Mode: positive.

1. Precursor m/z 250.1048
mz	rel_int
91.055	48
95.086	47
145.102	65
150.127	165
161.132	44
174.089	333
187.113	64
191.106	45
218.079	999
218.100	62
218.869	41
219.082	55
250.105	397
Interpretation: C11H17NNaO4+; most likely C11H17NO4 as [M+Na]+. No structure assigned. Retention time: 186 s.
Peaks: m/z 91.055 C7H7+ (C4H10NNaO4 lost); m/z 95.086 C7H11+ (C4H6NNaO4 lost); m/z 174.089 C9H13NNaO+ (C2H4O3 lost); m/z 218.079 C10H13NNaO3+ (CH4O lost); m/z 250.105 C11H17NNaO4+ precursor

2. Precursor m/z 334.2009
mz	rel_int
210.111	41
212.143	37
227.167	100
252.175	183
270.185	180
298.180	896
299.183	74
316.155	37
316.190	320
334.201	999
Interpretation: C19H28NO4+; most likely C19H27NO4 as [M+H]+. No structure assigned. Retention time: 189 s.
Ranked candidates for C19H27NO4 [M+H]+: Drotebanol, COc1ccc2c(c1OC)C13CCN(C)C(C2)C1(O)CCC(O)C3 0.31; something else 0.69
Peaks: m/z 227.167 C16H21N+•; m/z 252.175 C18H22N+ (CH6O4 lost); m/z 270.185 C18H24NO+ (CH2O2 + H2O lost); m/z 298.180 C19H24NO2+ (2 H2O lost); m/z 316.190 C19H26NO3+ (H2O lost); m/z 334.201 C19H28NO4+ precursor

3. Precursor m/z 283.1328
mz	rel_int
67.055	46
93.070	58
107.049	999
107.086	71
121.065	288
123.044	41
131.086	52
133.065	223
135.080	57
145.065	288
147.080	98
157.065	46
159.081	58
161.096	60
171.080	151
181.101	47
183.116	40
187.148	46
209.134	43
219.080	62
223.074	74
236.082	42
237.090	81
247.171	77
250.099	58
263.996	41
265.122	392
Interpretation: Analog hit: Enterodiol | OCC(Cc1cccc(O)c1)C(CO)Cc1cccc(O)c1 | [M+H-H2O]+ | delta -2.0157 | -H2. 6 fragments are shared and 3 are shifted. Ion formula C18H19O3+. The link is tentative. Retention time: 190 s.
Peaks: m/z 107.049 C7H7O+ (C11H12O2 lost); m/z 121.065 C8H9O+ (C10H10O2 lost); m/z 131.086 C10H11+ (C8H8O3 lost); m/z 133.065 C9H9O+ (C9H10O2 lost); m/z 135.080 C9H11O+ (C9H8O2 lost); m/z 145.065 C10H9O+ (C8H10O2 lost); m/z 147.080 C10H11O+ (C8H8O2 lost); m/z 157.065 C11H9O+ (C7H10O2 lost); m/z 159.081 C11H11O+ (C7H8O2 lost); m/z 161.096 C11H13O+ (C7H6O2 lost); m/z 171.080 C12H11O+ (C6H8O2 lost); m/z 265.122 C18H17O2+ (H2O lost)

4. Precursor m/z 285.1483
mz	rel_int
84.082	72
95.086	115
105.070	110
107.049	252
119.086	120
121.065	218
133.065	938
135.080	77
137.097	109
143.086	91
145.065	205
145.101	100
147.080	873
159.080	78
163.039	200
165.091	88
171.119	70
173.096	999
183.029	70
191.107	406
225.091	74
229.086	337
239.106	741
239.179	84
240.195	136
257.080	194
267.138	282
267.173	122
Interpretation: Composition C18H21O3+; not identified further. Retention time: 192 s.
Peaks: m/z 95.086 C7H11+ (C11H10O3 lost); m/z 105.070 C8H9+ (C10H12O3 lost); m/z 107.049 C7H7O+ (C11H14O2 lost); m/z 119.086 C9H11+ (C9H10O3 lost); m/z 121.065 C8H9O+ (C10H12O2 lost); m/z 133.065 C9H9O+ (C9H12O2 lost); m/z 135.080 C9H11O+ (C9H10O2 lost); m/z 137.097 C9H13O+ (C9H8O2 lost); m/z 143.086 C11H11+ (C7H10O3 lost); m/z 145.065 C10H9O+ (C8H12O2 lost); m/z 145.101 C11H13+ (C7H8O3 lost); m/z 147.080 C10H11O+ (C8H10O2 lost); m/z 159.080 C11H11O+ (C7H10O2 lost); m/z 163.039 C9H7O3+ (C9H14 lost); m/z 165.091 C10H13O2+ (C8H8O lost); m/z 173.096 C12H13O+ (C6H8O2 lost); m/z 191.107 C12H15O2+ (C6H6O lost); m/z 225.091 C15H13O2+ (C3H8O lost); m/z 229.086 C14H13O3+ (C4H8 lost); m/z 239.106 C16H15O2+ (C2H6O lost); m/z 267.138 C18H19O2+ (H2O lost)

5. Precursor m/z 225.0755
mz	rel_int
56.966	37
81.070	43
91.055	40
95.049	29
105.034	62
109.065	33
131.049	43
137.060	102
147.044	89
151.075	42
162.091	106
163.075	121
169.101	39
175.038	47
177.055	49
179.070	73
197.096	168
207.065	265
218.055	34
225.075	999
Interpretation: Composition C11H13O5+; not identified further. Retention time: 203 s.
Peaks: m/z 81.070 C6H9+ (C5H4O5 lost); m/z 91.055 C7H7+ (C4H6O5 lost); m/z 95.049 C6H7O+ (C5H6O4 lost); m/z 105.034 C7H5O+ (C4H8O4 lost); m/z 109.065 C7H9O+ (C4H4O4 lost); m/z 131.049 C9H7O+ (C2H6O4 lost); m/z 137.060 C8H9O2+ (C3H4O3 lost); m/z 147.044 C9H7O2+ (C2H6O3 lost); m/z 151.075 C9H11O2+ (C2H2O3 lost); m/z 163.075 C10H11O2+ (CH2O3 lost); m/z 177.055 C10H9O3+ (CH4O2 lost); m/z 179.070 C10H11O3+ (CH2O2 lost); m/z 207.065 C11H11O4+ (H2O lost); m/z 225.075 C11H13O5+ precursor

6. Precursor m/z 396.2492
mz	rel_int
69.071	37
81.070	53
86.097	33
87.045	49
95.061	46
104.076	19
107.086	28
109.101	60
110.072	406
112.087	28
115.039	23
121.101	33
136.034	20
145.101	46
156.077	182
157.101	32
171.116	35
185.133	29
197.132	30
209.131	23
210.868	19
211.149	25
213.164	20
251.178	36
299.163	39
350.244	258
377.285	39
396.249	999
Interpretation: C20H34N3O5+; most likely C20H33N3O5 as [M+H]+. No structure assigned. Class: Carboxylic acids and derivatives. Retention time: 205 s.
Ranked candidates for C20H33N3O5 [M+H]+: O=C(O)CCCCCCCCCCCCC(=O)NC(Cc1cnc[nH]1)C(=O)O (in silico) 0.15; CCCCCCCCCCOC(=O)CCC(=O)NC(Cc1cnc[nH]1)C(=O)O (in silico) 0.03; something else 0.82
Peaks: m/z 69.071 C5H9+; m/z 81.070 C6H9+; m/z 86.097 C5H12N+; m/z 87.045 C4H7O2+; m/z 95.061 C5H7N2+; m/z 107.086 C8H11+; m/z 109.101 C8H13+; m/z 110.072 C5H8N3+; m/z 112.087 C5H10N3+; m/z 115.039 C5H7O3+; m/z 121.101 C9H13+; m/z 145.101 C11H13+; m/z 156.077 C6H10N3O2+; m/z 157.101 C12H13+; m/z 185.133 C14H17+; m/z 197.132 C15H17+ (C5H17N3O5 lost); m/z 211.149 C16H19+ (C4H15N3O5 lost); m/z 213.164 C16H21+ (C4H13N3O5 lost); m/z 350.244 C19H32N3O3+ (CH2O2 lost); m/z 396.249 C20H34N3O5+ precursor

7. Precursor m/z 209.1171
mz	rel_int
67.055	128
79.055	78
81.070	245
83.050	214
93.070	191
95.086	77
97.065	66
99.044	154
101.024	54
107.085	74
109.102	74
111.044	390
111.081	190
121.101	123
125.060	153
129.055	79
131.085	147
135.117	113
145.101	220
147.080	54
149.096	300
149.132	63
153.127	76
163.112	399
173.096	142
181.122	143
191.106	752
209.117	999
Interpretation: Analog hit: 5-(6-Methyl-6-hydroxyheptyl)furan-2(5H)-one | CC(C)(O)CCCCCC1C=CC(=O)O1 | [M+H-H2O]+ | delta +13.9793 | +O -H2. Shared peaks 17, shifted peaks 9. That gives C12H17O3+. The scaffold is a hypothesis. Retention time: 210 s.
Peaks: m/z 67.055 C5H7+ (C7H10O3 lost); m/z 79.055 C6H7+ (C6H10O3 lost); m/z 81.070 C6H9+ (C6H8O3 lost); m/z 83.050 C5H7O+ (C7H10O2 lost); m/z 93.070 C7H9+ (C5H8O3 lost); m/z 95.086 C7H11+ (C5H6O3 lost); m/z 97.065 C6H9O+ (C6H8O2 lost); m/z 99.044 C5H7O2+ (C7H10O lost); m/z 107.085 C8H11+ (C4H6O3 lost); m/z 109.102 C8H13+ (C4H4O3 lost); m/z 111.044 C6H7O2+ (C6H10O lost); m/z 111.081 C7H11O+ (C5H6O2 lost); m/z 121.101 C9H13+ (C3H4O3 lost); m/z 125.060 C7H9O2+ (C5H8O lost); m/z 131.085 C10H11+ (C2H6O3 lost); m/z 135.117 C10H15+ (C2H2O3 lost); m/z 147.080 C10H11O+ (C2H6O2 lost); m/z 149.096 C10H13O+ (C2H4O2 lost); m/z 163.112 C11H15O+ (CH2O2 lost); m/z 173.096 C12H13O+ (2 H2O lost); m/z 191.106 C12H15O2+ (H2O lost); m/z 209.117 C12H17O3+ precursor

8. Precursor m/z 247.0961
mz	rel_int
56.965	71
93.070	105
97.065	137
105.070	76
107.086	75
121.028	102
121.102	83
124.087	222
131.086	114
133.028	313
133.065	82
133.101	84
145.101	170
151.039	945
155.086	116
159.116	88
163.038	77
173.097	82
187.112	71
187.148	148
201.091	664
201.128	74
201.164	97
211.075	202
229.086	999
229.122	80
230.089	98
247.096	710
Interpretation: Composition C14H15O4+; not identified further. Retention time: 217 s.
Peaks: m/z 93.070 C7H9+ (C7H6O4 lost); m/z 97.065 C6H9O+ (C8H6O3 lost); m/z 105.070 C8H9+ (C6H6O4 lost); m/z 107.086 C8H11+ (C6H4O4 lost); m/z 121.028 C7H5O2+ (C7H10O2 lost); m/z 131.086 C10H11+ (C4H4O4 lost); m/z 133.028 C8H5O2+ (C6H10O2 lost); m/z 133.065 C9H9O+ (C5H6O3 lost); m/z 133.101 C10H13+ (C4H2O4 lost); m/z 145.101 C11H13+ (C3H2O4 lost); m/z 151.039 C8H7O3+ (C6H8O lost); m/z 155.086 C12H11+ (C2H4O4 lost); m/z 159.116 C12H15+ (C2O4 lost); m/z 173.097 C12H13O+ (C2H2O3 lost); m/z 201.091 C13H13O2+ (CH2O2 lost); m/z 211.075 C14H11O2+ (2 H2O lost); m/z 229.086 C14H13O3+ (H2O lost); m/z 247.096 C14H15O4+ precursor

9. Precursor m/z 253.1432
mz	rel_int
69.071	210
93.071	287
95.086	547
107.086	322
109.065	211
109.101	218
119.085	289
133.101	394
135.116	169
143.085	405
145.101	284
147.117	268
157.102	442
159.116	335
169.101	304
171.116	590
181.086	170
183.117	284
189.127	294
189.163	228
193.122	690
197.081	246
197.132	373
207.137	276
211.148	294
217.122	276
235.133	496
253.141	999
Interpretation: Composition C14H21O4+; not identified further. Retention time: 222 s.
Peaks: m/z 69.071 C5H9+ (C9H12O4 lost); m/z 93.071 C7H9+ (C7H12O4 lost); m/z 95.086 C7H11+ (C7H10O4 lost); m/z 107.086 C8H11+ (C6H10O4 lost); m/z 109.065 C7H9O+ (C7H12O3 lost); m/z 109.101 C8H13+ (C6H8O4 lost); m/z 119.085 C9H11+ (C5H10O4 lost); m/z 133.101 C10H13+ (C4H8O4 lost); m/z 135.116 C10H15+ (C4H6O4 lost); m/z 143.085 C11H11+ (C3H10O4 lost); m/z 145.101 C11H13+ (C3H8O4 lost); m/z 147.117 C11H15+ (C3H6O4 lost); m/z 157.102 C12H13+ (C2H8O4 lost); m/z 159.116 C12H15+ (C2H6O4 lost); m/z 169.101 C13H13+ (CH8O4 lost); m/z 171.116 C13H15+ (CH6O4 lost); m/z 181.086 C10H13O3+ (C4H8O lost); m/z 189.127 C13H17O+ (CH2O2 + H2O lost); m/z 193.122 C12H17O2+ (C2H4O2 lost); m/z 197.081 C10H13O4+ (C4H8 lost); m/z 217.122 C14H17O2+ (2 H2O lost); m/z 235.133 C14H19O3+ (H2O lost); m/z 253.141 C14H21O4+ precursor

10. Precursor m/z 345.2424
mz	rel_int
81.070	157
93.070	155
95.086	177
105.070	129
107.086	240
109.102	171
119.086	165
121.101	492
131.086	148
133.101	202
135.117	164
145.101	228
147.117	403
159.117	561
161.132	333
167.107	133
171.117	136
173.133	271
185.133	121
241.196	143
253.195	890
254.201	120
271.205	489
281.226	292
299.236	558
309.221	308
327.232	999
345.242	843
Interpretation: Level 3: related to the [M+H-2H2O]+ ion of Muricholic acid, CC(CCC(=O)O)C1CCC2C3C(O)C(O)C4CC(O)CCC4(C)C3CCC12C, with -C2H4 (-28.0313 Da). 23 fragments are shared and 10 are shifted. That gives C22H33O3+. The formula is firmer than the structure. Retention time: 237 s.
Peaks: m/z 81.070 C6H9+; m/z 93.070 C7H9+; m/z 95.086 C7H11+; m/z 105.070 C8H9+; m/z 107.086 C8H11+; m/z 109.102 C8H13+; m/z 119.086 C9H11+; m/z 121.101 C9H13+; m/z 131.086 C10H11+; m/z 133.101 C10H13+; m/z 135.117 C10H15+; m/z 145.101 C11H13+; m/z 147.117 C11H15+ (C11H18O3 lost); m/z 159.117 C12H15+ (C10H18O3 lost); m/z 161.132 C12H17+ (C10H16O3 lost); m/z 167.107 C10H15O2+ (C12H18O lost); m/z 171.117 C13H15+ (C9H18O3 lost); m/z 173.133 C13H17+ (C9H16O3 lost); m/z 185.133 C14H17+ (C8H16O3 lost); m/z 241.196 C18H25+ (C4H8O3 lost); m/z 309.221 C22H29O+ (2 H2O lost); m/z 327.232 C22H31O2+ (H2O lost); m/z 345.242 C22H33O3+ precursor

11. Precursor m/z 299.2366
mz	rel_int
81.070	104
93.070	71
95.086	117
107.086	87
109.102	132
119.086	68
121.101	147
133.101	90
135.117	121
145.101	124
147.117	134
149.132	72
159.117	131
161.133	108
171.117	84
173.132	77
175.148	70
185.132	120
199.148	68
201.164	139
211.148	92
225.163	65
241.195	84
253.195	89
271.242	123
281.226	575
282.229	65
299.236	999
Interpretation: [M+H-H2O]+, C21H32O2, C1CC(O)CC2=CCC3C(CCC4(C)C(C(C)=O)CCC34)C12C, pregnenolone [level 2]. Compound class: Lipids and lipid-like molecules > Steroids and steroid derivatives. Retention time: 242 s.
Peaks: m/z 81.070 C6H9+; m/z 93.070 C7H9+; m/z 95.086 C7H11+; m/z 107.086 C8H11+ (C13H20O lost); m/z 109.102 C8H13+ (C13H18O lost); m/z 119.086 C9H11+ (C12H20O lost); m/z 121.101 C9H13+ (C12H18O lost); m/z 133.101 C10H13+ (C11H18O lost); m/z 135.117 C10H15+ (C11H16O lost); m/z 145.101 C11H13+ (C10H18O lost); m/z 147.117 C11H15+ (C10H16O lost); m/z 149.132 C11H17+ (C10H14O lost); m/z 159.117 C12H15+ (C9H16O lost); m/z 161.133 C12H17+ (C9H14O lost); m/z 171.117 C13H15+ (C8H16O lost); m/z 173.132 C13H17+ (C8H14O lost); m/z 175.148 C13H19+ (C8H12O lost); m/z 185.132 C14H17+ (C7H14O lost); m/z 199.148 C15H19+ (C6H12O lost); m/z 201.164 C15H21+ (C6H10O lost); m/z 211.148 C16H19+ (C5H12O lost); m/z 225.163 C17H21+ (C4H10O lost); m/z 241.195 C18H25+ (C3H6O lost); m/z 253.195 C19H25+ (C2H6O lost); m/z 281.226 C21H29+ (H2O lost); m/z 299.236 C21H31O+ precursor

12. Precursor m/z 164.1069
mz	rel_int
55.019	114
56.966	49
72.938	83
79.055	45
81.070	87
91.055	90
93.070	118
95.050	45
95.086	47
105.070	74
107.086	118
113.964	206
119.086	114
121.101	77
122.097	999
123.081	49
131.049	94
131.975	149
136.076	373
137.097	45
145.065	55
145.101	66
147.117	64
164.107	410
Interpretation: Composition C10H14NO+; not identified further. Retention time: 246 s.
Peaks: m/z 55.019 C3H3O+ (C7H11N lost); m/z 79.055 C6H7+ (C4H7NO lost); m/z 81.070 C6H9+ (C4H5NO lost); m/z 91.055 C7H7+ (C3H7NO lost); m/z 93.070 C7H9+ (C3H5NO lost); m/z 95.050 C6H7O+ (C4H7N lost); m/z 95.086 C7H11+ (C3H3NO lost); m/z 105.070 C8H9+ (C2H5NO lost); m/z 107.086 C8H11+ (C2H3NO lost); m/z 119.086 C9H11+ (CH3NO lost); m/z 121.101 C9H13+ (HNCO lost); m/z 122.097 C8H12N+ (C2H2O lost); m/z 123.081 C8H11O+ (C2H3N lost); m/z 136.076 C8H10NO+ (C2H4 lost); m/z 137.097 C9H13O+ (HCN lost); m/z 164.107 C10H14NO+ precursor

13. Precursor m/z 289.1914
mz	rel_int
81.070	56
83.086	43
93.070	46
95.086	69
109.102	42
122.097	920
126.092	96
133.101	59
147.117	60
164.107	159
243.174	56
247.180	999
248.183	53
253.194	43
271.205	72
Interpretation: Composition C17H25N2O2+; not identified further. Retention time: 247 s.
Peaks: m/z 81.070 C6H9+; m/z 83.086 C6H11+; m/z 93.070 C7H9+ (C10H16N2O2 lost); m/z 95.086 C7H11+ (C10H14N2O2 lost); m/z 109.102 C8H13+ (C9H12N2O2 lost); m/z 122.097 C8H12N+ (C9H13NO2 lost); m/z 126.092 C7H12NO+ (C10H13NO lost); m/z 133.101 C10H13+ (C7H12N2O2 lost); m/z 147.117 C11H15+ (C6H10N2O2 lost); m/z 164.107 C10H14NO+ (C7H11NO lost); m/z 247.180 C15H23N2O+ (C2H2O lost)

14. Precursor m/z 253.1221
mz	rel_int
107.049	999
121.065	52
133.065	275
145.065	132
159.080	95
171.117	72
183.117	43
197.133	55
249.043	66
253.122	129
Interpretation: Composition C17H17O2+; not identified further. Retention time: 254 s.
Ranked candidates for C17H16O2 [M+H]+: 2,2'-spirobi[1,3-dihydroindene]-5,5'-diol, Oc1ccc2c(c1)CC1(C2)Cc2ccc(O)cc2C1 0.05; 1,5-bis(4-hydroxyphenyl)-1,4-pentadiene, Oc1ccc(C=CCC=Cc2ccc(O)cc2)cc1 0.04; Oc1ccc(CC2CC=Cc3cc(O)ccc32)cc1 0.03; something else 0.88
Peaks: m/z 107.049 C7H7O+ (C10H10O lost); m/z 121.065 C8H9O+ (C9H8O lost); m/z 133.065 C9H9O+ (C8H8O lost); m/z 145.065 C10H9O+ (C7H8O lost); m/z 159.080 C11H11O+ (C6H6O lost); m/z 171.117 C13H15+ (C4H2O2 lost); m/z 183.117 C14H15+ (C3H2O2 lost); m/z 197.133 C15H17+ (C2O2 lost); m/z 253.122 C17H17O2+ precursor

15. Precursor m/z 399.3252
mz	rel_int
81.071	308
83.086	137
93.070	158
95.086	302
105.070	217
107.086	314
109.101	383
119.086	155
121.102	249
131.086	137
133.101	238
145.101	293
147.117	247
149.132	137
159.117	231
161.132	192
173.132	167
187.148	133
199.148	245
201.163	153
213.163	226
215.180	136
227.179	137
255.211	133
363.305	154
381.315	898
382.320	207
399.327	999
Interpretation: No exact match. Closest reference: Lithocholic acid, CC(CCC(=O)O)C1CCC2C3CCC4CC(O)CCC4(C)C3CCC12C ([M+H-2H2O]+ 341.2839), shifted by +58.0419 (+C3H6O). 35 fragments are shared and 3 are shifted. Ion formula C27H43O2+. The scaffold is a hypothesis. Retention time: 262 s.
Peaks: m/z 81.071 C6H9+; m/z 83.086 C6H11+; m/z 93.070 C7H9+; m/z 95.086 C7H11+; m/z 105.070 C8H9+; m/z 107.086 C8H11+; m/z 109.101 C8H13+; m/z 119.086 C9H11+; m/z 121.102 C9H13+; m/z 131.086 C10H11+; m/z 133.101 C10H13+; m/z 145.101 C11H13+; m/z 147.117 C11H15+; m/z 149.132 C11H17+; m/z 159.117 C12H15+; m/z 161.132 C12H17+; m/z 173.132 C13H17+; m/z 187.148 C14H19+; m/z 199.148 C15H19+; m/z 201.163 C15H21+ (C12H22O2 lost); m/z 213.163 C16H21+ (C11H22O2 lost); m/z 215.180 C16H23+ (C11H20O2 lost); m/z 227.179 C17H23+ (C10H20O2 lost); m/z 255.211 C19H27+ (C8H16O2 lost); m/z 381.315 C27H41O+ (H2O lost); m/z 399.327 C27H43O2+ precursor

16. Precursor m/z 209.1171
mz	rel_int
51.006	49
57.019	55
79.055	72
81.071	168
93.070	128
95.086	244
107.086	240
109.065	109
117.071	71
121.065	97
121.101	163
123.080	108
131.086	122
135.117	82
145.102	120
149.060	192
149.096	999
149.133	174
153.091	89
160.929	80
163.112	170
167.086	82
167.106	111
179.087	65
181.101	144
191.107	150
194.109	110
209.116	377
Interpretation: Composition C12H17O3+; not identified further. Retention time: 263 s.
Peaks: m/z 79.055 C6H7+ (C6H10O3 lost); m/z 81.071 C6H9+ (C6H8O3 lost); m/z 93.070 C7H9+ (C5H8O3 lost); m/z 95.086 C7H11+ (C5H6O3 lost); m/z 107.086 C8H11+ (C4H6O3 lost); m/z 109.065 C7H9O+ (C5H8O2 lost); m/z 117.071 C9H9+ (C3H8O3 lost); m/z 121.065 C8H9O+ (C4H8O2 lost); m/z 121.101 C9H13+ (C3H4O3 lost); m/z 123.080 C8H11O+ (C4H6O2 lost); m/z 131.086 C10H11+ (C2H6O3 lost); m/z 135.117 C10H15+ (C2H2O3 lost); m/z 145.102 C11H13+ (CH2O2 + H2O lost); m/z 149.060 C9H9O2+ (C3H8O lost); m/z 149.096 C10H13O+ (C2H4O2 lost); m/z 153.091 C9H13O2+ (C3H4O lost); m/z 163.112 C11H15O+ (CH2O2 lost); m/z 167.106 C10H15O2+ (C2H2O lost); m/z 191.107 C12H15O2+ (H2O lost); m/z 209.116 C12H17O3+ precursor

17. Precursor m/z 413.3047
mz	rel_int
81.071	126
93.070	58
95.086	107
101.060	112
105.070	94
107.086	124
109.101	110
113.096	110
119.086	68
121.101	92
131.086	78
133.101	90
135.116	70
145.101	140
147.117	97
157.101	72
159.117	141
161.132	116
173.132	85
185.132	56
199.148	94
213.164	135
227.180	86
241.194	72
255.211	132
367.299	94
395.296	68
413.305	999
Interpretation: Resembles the [M+H-2H2O]+ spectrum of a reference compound (CC(C=CC(=O)O)C1CCC2C3CCC4CC(O)CCC4(C)C3CC(O)C12C, m/z 355.2632); the precursor differs by +C3H6O. (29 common, 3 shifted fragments) Ion formula C27H41O3+. The formula is firmer than the structure. Retention time: 268 s.
Peaks: m/z 95.086 C7H11+; m/z 105.070 C8H9+; m/z 107.086 C8H11+; m/z 109.101 C8H13+; m/z 119.086 C9H11+; m/z 121.101 C9H13+; m/z 131.086 C10H11+; m/z 133.101 C10H13+; m/z 135.116 C10H15+; m/z 145.101 C11H13+; m/z 147.117 C11H15+; m/z 157.101 C12H13+; m/z 159.117 C12H15+; m/z 161.132 C12H17+; m/z 173.132 C13H17+; m/z 185.132 C14H17+; m/z 199.148 C15H19+; m/z 213.164 C16H21+; m/z 227.180 C17H23+ (C10H18O3 lost); m/z 255.211 C19H27+ (C8H14O3 lost); m/z 395.296 C27H39O2+ (H2O lost); m/z 413.305 C27H41O3+ precursor

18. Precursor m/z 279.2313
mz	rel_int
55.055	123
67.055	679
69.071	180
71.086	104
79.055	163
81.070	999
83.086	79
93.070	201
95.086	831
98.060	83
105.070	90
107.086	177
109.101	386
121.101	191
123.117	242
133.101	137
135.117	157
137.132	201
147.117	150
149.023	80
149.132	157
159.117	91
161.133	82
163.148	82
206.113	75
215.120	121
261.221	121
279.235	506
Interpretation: FA 18:2;O, C18H32O3, [M+H-H2O]+ (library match). Retention time: 271 s.
Peaks: m/z 55.055 C4H7+; m/z 67.055 C5H7+; m/z 69.071 C5H9+; m/z 71.086 C5H11+; m/z 79.055 C6H7+; m/z 81.070 C6H9+ (C12H22O2 lost); m/z 83.086 C6H11+ (C12H20O2 lost); m/z 93.070 C7H9+ (C11H22O2 lost); m/z 95.086 C7H11+ (C11H20O2 lost); m/z 105.070 C8H9+ (C10H22O2 lost); m/z 107.086 C8H11+ (C10H20O2 lost); m/z 109.101 C8H13+ (C10H18O2 lost); m/z 121.101 C9H13+ (C9H18O2 lost); m/z 123.117 C9H15+ (C9H16O2 lost); m/z 133.101 C10H13+ (C8H18O2 lost); m/z 135.117 C10H15+ (C8H16O2 lost); m/z 137.132 C10H17+ (C8H14O2 lost); m/z 147.117 C11H15+ (C7H16O2 lost); m/z 149.132 C11H17+ (C7H14O2 lost); m/z 163.148 C12H19+ (C6H12O2 lost); m/z 261.221 C18H29O+ (H2O lost); m/z 279.235 C18H31O2+ precursor

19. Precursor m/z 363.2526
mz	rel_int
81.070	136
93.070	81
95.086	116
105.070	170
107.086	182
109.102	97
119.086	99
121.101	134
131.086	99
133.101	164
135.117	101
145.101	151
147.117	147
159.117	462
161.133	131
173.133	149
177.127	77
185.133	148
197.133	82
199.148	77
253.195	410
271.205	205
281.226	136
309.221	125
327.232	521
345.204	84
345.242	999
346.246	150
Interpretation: C22H35O4+; most likely C22H34O4 as [M+H]+. No structure assigned. Class: Steroids and steroid derivatives. Retention time: 274 s.
Ranked candidates: Dinorhyocholic acid, CC(C(=O)O)C1CCC2C3C(O)C(O)C4CC(O)CCC4(C)C3CCC12C as [M+H-H2O]+ 0.12; CC1C(=O)OC2CC3C4CCC5CC(O)C(O)CC5(C)C4CCC3(C)C21 as [M+H]+ 0.09; CC(C(=O)O)C1CCC2C3CCC4CC(O)CCC4(C)C3C(=O)CC12C as [M+H]+ 0.08; Dinoravicholic acid, CC(C(=O)O)C1C(O)CC2C3C(O)CC4CC(O)CCC4(C)C3CCC21C as [M+H-H2O]+ 0.07; something else 0.64
Peaks: m/z 81.070 C6H9+; m/z 93.070 C7H9+; m/z 95.086 C7H11+; m/z 105.070 C8H9+; m/z 107.086 C8H11+; m/z 109.102 C8H13+; m/z 119.086 C9H11+; m/z 121.101 C9H13+; m/z 131.086 C10H11+; m/z 133.101 C10H13+; m/z 135.117 C10H15+; m/z 145.101 C11H13+; m/z 147.117 C11H15+; m/z 159.117 C12H15+; m/z 161.133 C12H17+; m/z 173.133 C13H17+ (C9H18O4 lost); m/z 177.127 C12H17O+ (C10H18O3 lost); m/z 185.133 C14H17+ (C8H18O4 lost); m/z 197.133 C15H17+ (C7H18O4 lost); m/z 199.148 C15H19+ (C7H16O4 lost); m/z 253.195 C19H25+ (C3H10O4 lost); m/z 281.226 C21H29+ (CH6O4 lost); m/z 309.221 C22H29O+ (3 H2O lost); m/z 327.232 C22H31O2+ (2 H2O lost); m/z 345.242 C22H33O3+ (H2O lost)

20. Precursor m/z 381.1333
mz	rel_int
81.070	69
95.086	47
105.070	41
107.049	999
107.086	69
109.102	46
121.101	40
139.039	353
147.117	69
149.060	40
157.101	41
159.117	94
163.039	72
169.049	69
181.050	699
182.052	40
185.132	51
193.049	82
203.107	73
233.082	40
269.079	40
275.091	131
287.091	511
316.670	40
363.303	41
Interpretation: C22H21O6+; most likely C22H20O6 as [M+H]+. No structure assigned. Class: Diarylheptanoids. Retention time: 312 s.
Ranked candidates for C22H20O6 [M+H]+: O=C(CCc1ccc(O)cc1)c1c(O)cc(O)c(Cc2ccccc2O)c1O (in silico) 0.17; CC(=O)c1c(O)c(Cc2ccccc2O)c(O)c(Cc2ccccc2O)c1O 0.04; something else 0.79
Peaks: m/z 81.070 C6H9+; m/z 95.086 C7H11+; m/z 105.070 C8H9+; m/z 107.049 C7H7O+; m/z 107.086 C8H11+; m/z 109.102 C8H13+; m/z 121.101 C9H13+; m/z 139.039 C7H7O3+; m/z 147.117 C11H15+; m/z 149.060 C9H9O2+; m/z 157.101 C12H13+; m/z 159.117 C12H15+; m/z 163.039 C9H7O3+; m/z 169.049 C8H9O4+; m/z 181.050 C9H9O4+; m/z 193.049 C10H9O4+ (C12H12O2 lost); m/z 203.107 C13H15O2+ (C9H6O4 lost); m/z 233.082 C13H13O4+ (C9H8O2 lost); m/z 275.091 C15H15O5+ (C7H6O lost); m/z 287.091 C16H15O5+ (C6H6O lost)

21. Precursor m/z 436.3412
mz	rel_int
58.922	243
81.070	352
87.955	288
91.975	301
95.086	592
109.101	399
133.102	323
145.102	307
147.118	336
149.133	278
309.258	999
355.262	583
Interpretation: C26H46NO4+; most likely C26H42O4 as [M+NH4]+. No structure assigned. Class: Steroids and steroid derivatives. Retention time: 325 s.
Ranked candidates for C26H42O4 [M+NH4]+: COC(=O)CCC(C)C1CCC2C3CCC4CC(OC)CCC4(C)C3CC(=O)C12C 0.27; CCOC(=O)CCC(C)C1CCC2C3CCC4CC(O)CCC4(C)C3CC(=O)C12C (in silico) 0.11; CC(=O)OC1CCC2(C)C(CCC3C2CCC2(C)C(C(C)CCC(=O)O)CCC32)C1 0.03; something else 0.59
Peaks: m/z 81.070 C6H9+; m/z 95.086 C7H11+; m/z 109.101 C8H13+; m/z 133.102 C10H13+; m/z 145.102 C11H13+; m/z 147.118 C11H15+; m/z 149.133 C11H17+; m/z 309.258 C23H33+ (C3H13NO4 lost)

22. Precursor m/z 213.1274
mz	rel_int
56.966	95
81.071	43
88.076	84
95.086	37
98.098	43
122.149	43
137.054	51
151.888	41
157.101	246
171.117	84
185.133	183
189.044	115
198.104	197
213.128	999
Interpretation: Composition C15H17O+; not identified further. Retention time: 333 s.
Peaks: m/z 81.071 C6H9+ (C9H8O lost); m/z 95.086 C7H11+ (C8H6O lost); m/z 157.101 C12H13+ (C3H4O lost); m/z 171.117 C13H15+ (C2H2O lost); m/z 185.133 C14H17+ (CO lost); m/z 198.104 C14H14O+•; m/z 213.128 C15H17O+ precursor

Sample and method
Organism: Rattus norvegicus
MS platform: Q Exactive
Run details: time: time point 2; method: C18 reverse phase, positive mode, Q Exactive; treatment: control diet; extract: methanol-water methanol-water (1:1); strain: Sprague Dawley; material: feces; latitude and longitude as deposited: 42.06 N, 87.67 W
Title: ONR Primary - Stool and Plasma
Tags: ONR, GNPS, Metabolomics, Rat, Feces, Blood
